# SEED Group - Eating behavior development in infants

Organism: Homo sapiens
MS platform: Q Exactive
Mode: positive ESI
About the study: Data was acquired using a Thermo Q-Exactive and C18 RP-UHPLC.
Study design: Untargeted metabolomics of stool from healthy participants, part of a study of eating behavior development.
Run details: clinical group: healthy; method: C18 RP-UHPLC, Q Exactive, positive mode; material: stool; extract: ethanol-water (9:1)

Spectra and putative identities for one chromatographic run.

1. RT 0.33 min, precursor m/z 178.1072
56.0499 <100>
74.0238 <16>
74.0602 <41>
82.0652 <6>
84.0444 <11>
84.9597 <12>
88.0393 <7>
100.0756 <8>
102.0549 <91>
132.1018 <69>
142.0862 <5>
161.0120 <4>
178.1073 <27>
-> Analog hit: threonine | CC(O)C(N)C(=O)O | [M+H]+ | delta +58.0419 | +C3H6O. Formula C7H15NO4, [M+H]+. The link is tentative.
Peak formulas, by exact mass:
- 178.1073: precursor
- 142.0862: C7H12NO2+ (2 H2O lost)
- 132.1018: C6H14NO2+ (CH2O2 lost)
- 102.0549: C4H8NO2+ (C3H8O2 lost)
- 84.0444: C4H6NO+ (C3H10O3 lost)
- 74.0602: C3H8NO+
- 74.0238: C2H4NO2+
- 56.0499: C3H6N+

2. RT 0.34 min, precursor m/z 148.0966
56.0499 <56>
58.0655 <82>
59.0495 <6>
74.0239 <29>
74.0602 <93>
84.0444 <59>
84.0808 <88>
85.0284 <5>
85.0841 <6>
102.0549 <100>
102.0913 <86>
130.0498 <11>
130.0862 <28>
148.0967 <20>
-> The ion is C6H14NO3+. Confidence 1.00.
Peak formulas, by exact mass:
- 148.0967: precursor
- 130.0862: C6H12NO2+ (H2O lost)
- 102.0913: C5H12NO+ (CH2O2 lost)
- 102.0549: C4H8NO2+ (C2H6O lost)
- 85.0284: C4H5O2+ (C2H9NO lost)
- 84.0808: C5H10N+ (CH2O2 + H2O lost)
- 84.0444: C4H6NO+ (C2H8O2 lost)
- 74.0602: C3H8NO+ (C3H6O2 lost)
- 74.0239: C2H4NO2+ (C4H10O lost)
- 59.0495: C3H7O+ (C3H7NO2 lost)
- 58.0655: C3H8N+ (C3H6O3 lost)
- 56.0499: C3H6N+ (C3H8O3 lost)

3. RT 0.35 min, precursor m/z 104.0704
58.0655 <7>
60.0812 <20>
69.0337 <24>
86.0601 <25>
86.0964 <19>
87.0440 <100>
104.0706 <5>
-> The ion is C4H10NO2+. Confidence 0.92.
Peak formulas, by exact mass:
- 104.0706: precursor
- 87.0440: C4H7O2+ (NH3 lost)
- 86.0601: C4H8NO+ (H2O lost)
- 69.0337: C4H5O+ (H2O + NH3 lost)
- 60.0812: C3H10N+ (CO2 lost)
- 58.0655: C3H8N+ (CH2O2 lost)

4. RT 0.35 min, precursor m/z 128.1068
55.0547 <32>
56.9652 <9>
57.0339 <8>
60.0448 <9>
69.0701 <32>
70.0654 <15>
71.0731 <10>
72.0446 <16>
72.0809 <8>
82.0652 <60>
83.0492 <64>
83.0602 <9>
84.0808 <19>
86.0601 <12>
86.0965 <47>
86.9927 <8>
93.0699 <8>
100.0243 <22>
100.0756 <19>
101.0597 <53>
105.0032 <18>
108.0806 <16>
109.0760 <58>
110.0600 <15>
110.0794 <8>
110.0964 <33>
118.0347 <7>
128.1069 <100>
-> The ion is C7H14NO+. Confidence 0.99.
Peak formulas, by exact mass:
- 128.1069: precursor
- 110.0964: C7H12N+ (H2O lost)
- 100.0756: C5H10NO+ (C2H4 lost)
- 93.0699: C7H9+ (H2O + NH3 lost)
- 86.0965: C5H12N+ (C2H2O lost)
- 86.0601: C4H8NO+ (C3H6 lost)
- 84.0808: C5H10N+ (C2H4O lost)
- 83.0492: C5H7O+ (C2H7N lost)
- 82.0652: C5H8N+ (C2H6O lost)
- 72.0809: C4H10N+ (C3H4O lost)
- 72.0446: C3H6NO+ (C4H8 lost)
- 70.0654: C4H8N+ (C3H6O lost)
- 69.0701: C5H9+ (C2H5NO lost)
- 60.0448: C2H6NO+ (C5H8 lost)
- 57.0339: C3H5O+ (C4H9N lost)
- 55.0547: C4H7+ (C3H7NO lost)

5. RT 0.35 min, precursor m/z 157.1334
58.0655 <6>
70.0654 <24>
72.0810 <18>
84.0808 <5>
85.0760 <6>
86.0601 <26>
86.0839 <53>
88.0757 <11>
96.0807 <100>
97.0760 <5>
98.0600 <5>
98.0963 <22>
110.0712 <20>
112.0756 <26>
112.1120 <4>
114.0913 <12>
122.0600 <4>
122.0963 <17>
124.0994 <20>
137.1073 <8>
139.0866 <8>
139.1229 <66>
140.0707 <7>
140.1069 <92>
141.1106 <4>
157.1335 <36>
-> Likely formula C8H16N2O ([M+H]+, ion C8H17N2O+). Confidence 0.78.
Peak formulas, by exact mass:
- 157.1335: precursor
- 140.1069: C8H14NO+ (NH3 lost)
- 139.1229: C8H15N2+ (H2O lost)
- 122.0963: C8H12N+ (H2O + NH3 lost)
- 114.0913: C6H12NO+ (C2H5N lost)
- 112.1120: C7H14N+ (CH3NO lost)
- 112.0756: C6H10NO+ (C2H7N lost)
- 98.0963: C6H12N+ (C2H5NO lost)
- 98.0600: C5H8NO+ (C3H9N lost)
- 97.0760: C5H9N2+ (C3H8O lost)
- 96.0807: C6H10N+ (C2H7NO lost)
- 88.0757: C4H10NO+ (C4H7N lost)
- 86.0601: C4H8NO+ (C4H9N lost)
- 85.0760: C4H9N2+ (C4H8O lost)
- 84.0808: C5H10N+ (C3H7NO lost)
- 72.0810: C4H10N+ (C4H7NO lost)
- 70.0654: C4H8N+ (C4H9NO lost)
- 58.0655: C3H8N+ (C5H9NO lost)

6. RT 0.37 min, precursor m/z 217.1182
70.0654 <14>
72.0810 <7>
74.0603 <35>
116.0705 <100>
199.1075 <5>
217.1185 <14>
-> Neutral formula C9H16N2O4 ([M+H]+); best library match H-thr-pro-oh, SMILES CC(O)C(N)C(=O)N1CCCC1C(=O)O.
Peak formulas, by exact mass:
- 217.1185: precursor
- 199.1075: C9H15N2O3+ (H2O lost)
- 116.0705: C5H10NO2+ (piece *N1CCCC1C(=O)O)
- 74.0603: C3H8NO+
- 72.0810: C4H10N+
- 70.0654: C4H8N+ pyrrolinium (proline/pyrrolidine immonium)

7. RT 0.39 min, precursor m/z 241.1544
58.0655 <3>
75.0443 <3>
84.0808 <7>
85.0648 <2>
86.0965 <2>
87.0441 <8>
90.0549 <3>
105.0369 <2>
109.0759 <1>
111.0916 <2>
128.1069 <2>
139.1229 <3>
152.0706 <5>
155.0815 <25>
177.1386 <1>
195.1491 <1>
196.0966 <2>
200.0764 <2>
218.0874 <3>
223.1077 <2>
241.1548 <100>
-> The ion is C12H21N2O3+. Confidence 0.98.
Peak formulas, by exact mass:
- 241.1548: precursor
- 196.0966: C10H14NO3+ (C2H7N lost)
- 195.1491: C11H19N2O+ (CH2O2 lost)
- 177.1386: C11H17N2+ (CH2O2 + H2O lost)
- 155.0815: C7H11N2O2+ (C5H10O lost)
- 152.0706: C8H10NO2+ (C4H11NO lost)
- 139.1229: C8H15N2+
- 128.1069: C7H14NO+
- 111.0916: C6H11N2+
- 109.0759: C6H9N2+
- 90.0549: C3H8NO2+
- 87.0441: C4H7O2+
- 86.0965: C5H12N+
- 85.0648: C5H9O+
- 84.0808: C5H10N+
- 75.0443: C3H7O2+
- 58.0655: C3H8N+

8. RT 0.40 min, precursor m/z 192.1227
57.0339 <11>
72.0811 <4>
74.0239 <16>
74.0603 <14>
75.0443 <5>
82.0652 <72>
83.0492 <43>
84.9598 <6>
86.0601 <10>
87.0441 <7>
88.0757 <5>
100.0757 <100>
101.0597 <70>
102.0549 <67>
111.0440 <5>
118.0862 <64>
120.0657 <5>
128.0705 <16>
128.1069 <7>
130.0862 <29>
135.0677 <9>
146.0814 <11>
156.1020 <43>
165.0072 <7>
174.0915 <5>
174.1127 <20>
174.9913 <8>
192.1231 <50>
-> The ion is C8H18NO4+. Confidence 1.00.
Peak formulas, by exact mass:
- 192.1231: precursor
- 174.1127: C8H16NO3+ (H2O lost)
- 156.1020: C8H14NO2+ (2 H2O lost)
- 146.0814: C6H12NO3+ (C2H6O lost)
- 130.0862: C6H12NO2+ (C2H6O2 lost)
- 128.1069: C7H14NO+ (CH2O2 + H2O lost)
- 128.0705: C6H10NO2+ (C2H8O2 lost)
- 120.0657: C4H10NO3+ (C4H8O lost)
- 118.0862: C5H12NO2+ (C3H6O2 lost)
- 111.0440: C6H7O2+ (C2H11NO2 lost)
- 102.0549: C4H8NO2+ (C4H10O2 lost)
- 101.0597: C5H9O2+ (C3H9NO2 lost)
- 100.0757: C5H10NO+ (C3H8O3 lost)
- 88.0757: C4H10NO+
- 87.0441: C4H7O2+
- 86.0601: C4H8NO+
- 83.0492: C5H7O+
- 82.0652: C5H8N+
- 75.0443: C3H7O2+
- 74.0603: C3H8NO+
- 74.0239: C2H4NO2+
- 72.0811: C4H10N+
- 57.0339: C3H5O+
